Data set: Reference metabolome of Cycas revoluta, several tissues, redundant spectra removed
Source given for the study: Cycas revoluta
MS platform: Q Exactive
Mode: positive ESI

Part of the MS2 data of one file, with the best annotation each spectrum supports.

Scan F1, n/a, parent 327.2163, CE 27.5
strong (>30%): 81.0704 [C6H9+] 91.0546 [C7H7+] 67.0549 [C5H7+] 105.0702 [C8H9+] 133.1011 [C10H13+] 79.0548 [C6H7+] 109.1015 [C8H13+] 107.0858 [C8H11+] 95.0495 [C6H7O+] 211.1326 [C12H19O3+] 93.0703 [C7H9+] 95.0859 [C7H11+]
medium (5-30%): 151.1117 [C10H15O+] 55.0550 [C4H7+] 119.0857 [C9H11+] 193.1223 [C12H17O2+] 69.0706 [C5H9+] 83.0497 [C5H7O+] 109.0650 [C7H9O+] 147.1167 [C11H15+] 135.0803 [C9H11O+] 175.1115 [C12H15O+] 55.0187 [C3H3O+] 107.0494 [C7H7O+] 129.0696 [C10H9+] 131.0854 [C10H11+] 291.1954 [C18H27O3+ loss of 2 H2O] 157.1011 [C12H13+]
Composition C18H31O5+; not identified further. Confidence 1.00.

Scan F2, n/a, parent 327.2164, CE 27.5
strong (>30%): 81.0704 [C6H9+] 111.0443 [C6H7O2+] 95.0859 [C7H11+] 281.2106 [C17H29O3+ loss of CH2O2] 55.0187 [C3H3O+] 91.0546 [C7H7+] 107.0858 [C8H11+] 67.0549 [C5H7+] 151.1116 [C10H15O+] 197.1170 [C11H17O3+] 105.0702 [C8H9+] 133.1011 [C10H13+] 79.0548 [C6H7+] 83.0496 [C5H7O+] 101.0236 [C4H5O3+] 327.2155 [C18H31O5+ precursor] 169.1220 [C10H17O2+] 93.0703 [C7H9+] 119.0855 [C9H11+] 109.1013 [C8H13+]
medium (5-30%): 69.0706 [C5H9+] 137.0595 [C8H9O2+] 95.0495 [C6H7O+] 263.1997 [C17H27O2+ loss of CH2O2 + H2O] 179.1065 [C11H15O2+] 55.0551 [C4H7+] 97.0650 [C6H9O+] 161.0961 [C11H13O+]
Composition C18H31O5+; not identified further. Confidence 0.94.

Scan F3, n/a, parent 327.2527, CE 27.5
strong (>30%): 295.2261 [C18H31O3+ loss of CH4O] 277.2156 [C18H29O2+ loss of CH6O2] 165.1272 [C11H17O+] 81.0704 [C6H9+] 67.0549 [C5H7+]
medium (5-30%): 55.0550 [C4H7+] 79.0547 [C6H7+] 69.0705 [C5H9+] 85.1016 [C6H13+] 93.0702 [C7H9+] 95.0494 [C6H7O+] 95.0858 [C7H11+] 81.0340 [C5H5O+] 109.1013 [C8H13+] 113.0963 [C7H13O+] 105.0700 [C8H9+] 57.0706 [C4H9+] 91.0546 [C7H7+] 107.0857 [C8H11+] 83.0496 [C5H7O+] 133.1009 [C10H13+] 83.0860 [C6H11+] 119.0855 [C9H11+] 97.1015 [C7H13+] 149.0957 [C10H13O+] 121.1013 [C9H13+] 109.0651 [C7H9O+] 151.1118 [C10H15O+]
Likely formula C19H34O4 ([M+H]+, ion C19H35O4+). Confidence 0.94.
Structure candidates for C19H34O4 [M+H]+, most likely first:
  methyl 9,12-dioxooctadecanoate, CCCCCCC(=O)CCC(=O)CCCCCCCC(=O)OC: 22%
  methyl 8,11-dioxooctadecanoate, CCCCCCCC(=O)CCC(=O)CCCCCCC(=O)OC: 3%
  none of these: 75%

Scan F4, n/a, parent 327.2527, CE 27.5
strong (>30%): 95.0858 [C7H11+] 67.0549 [C5H7+] 81.0704 [C6H9+] 69.0705 [C5H9+] 55.0550 [C4H7+] 327.2530 [C19H35O4+ precursor]
medium (5-30%): 91.0546 [C7H7+] 79.0547 [C6H7+] 93.0702 [C7H9+] 57.0343 [C3H5O+] 83.0861 [C6H11+] 107.0857 [C8H11+] 109.1014 [C8H13+] 105.0701 [C8H9+] 137.0596 [C8H9O2+] 119.0853 [C9H11+] 81.0343 [C5H5O+] 133.1012 [C10H13+] 151.0753 [C9H11O2+] 97.1015 [C7H13+] 97.0652 [C6H9O+] 103.0545 [C8H7+] 55.0187 [C3H3O+] 95.0494 [C6H7O+] 121.1011 [C9H13+] 123.0808 [C8H11O+] 135.1171 [C10H15+] 309.2049
Composition C19H35O4+; not identified further. Confidence 1.00.

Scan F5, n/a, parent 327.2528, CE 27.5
strong (>30%): 95.0859 [C7H11+] 81.0704 [C6H9+] 67.0549 [C5H7+] 55.0551 [C4H7+] 69.0706 [C5H9+] 327.2529 [C19H35O4+ precursor] 93.0703 [C7H9+]
medium (5-30%): 79.0548 [C6H7+] 83.0860 [C6H11+] 57.0343 [C3H5O+] 91.0547 [C7H7+] 109.1016 [C8H13+] 105.0702 [C8H9+] 107.0857 [C8H11+] 137.0596 [C8H9O2+] 97.1016 [C7H13+] 121.1014 [C9H13+] 81.0340 [C5H5O+] 103.0547 [C8H7+] 95.0498 [C6H7O+] 135.1169 [C10H15+] 55.0186 [C3H3O+] 119.0859 [C9H11+] 133.1011 [C10H13+] 181.1222 [C11H17O2+] 97.0650 [C6H9O+] 263.2002 [C17H27O2+ loss of C2H8O2] 83.0497 [C5H7O+]
Composition C19H35O4+; not identified further. Confidence 1.00.
